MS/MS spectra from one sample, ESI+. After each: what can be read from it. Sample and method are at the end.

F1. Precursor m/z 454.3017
89.0599	100	C4H9O2+
95.0857	72	C7H11+
109.1013	21	C8H13+
133.0861	78
137.0963	42	C9H13O+
155.1068	17	C9H15O2+
177.1124	18
181.1225	52	C11H17O2+
287.1857	19
437.2752	38	C21H41O9+
Best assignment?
Likely formula C21H40O9 ([M+NH4]+, ion C21H44NO9+). Estimated probability 0.97. tR 7.5 min.

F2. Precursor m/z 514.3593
89.0599	42	C4H9O2+
107.0857	7	C8H11+
133.0861	23
135.1169	29	C10H15+
153.1276	28	C10H17O+
197.1538	100	C12H21O2+
215.1644	19	C12H23O3+
259.1907	12	C14H27O4+
303.2166	7
479.3222	13	C24H47O9+
Identity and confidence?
Likely formula C24H48O10 ([M+NH4]+, ion C24H52NO10+). Estimated probability 0.99. tR 7.5 min.
Possible structures for C24H48O10 [M+NH4]+ (probability): 12% O=C(CCCCCCCCCO)OCCOCCOCCOCCOCCOCCOCCO (in silico); 88% other

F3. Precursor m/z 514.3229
87.0442	5	C4H7O2+
89.0599	8	C4H9O2+
125.0963	6	C8H13O+
197.1539	8	C12H21O2+
215.1283	100	C11H19O4+
259.1547	13	C13H23O5+
259.1907	5	C14H27O4+
271.1542	5	C14H23O5+
303.1811	6
447.2595	14	C22H39O9+
Which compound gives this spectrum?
Likely formula C23H44O11 ([M+NH4]+, ion C23H48NO11+). Estimated probability 0.95. tR 7.5 min.

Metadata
Source given for the study: environmental samples
MS platform: Q Exactive
Material: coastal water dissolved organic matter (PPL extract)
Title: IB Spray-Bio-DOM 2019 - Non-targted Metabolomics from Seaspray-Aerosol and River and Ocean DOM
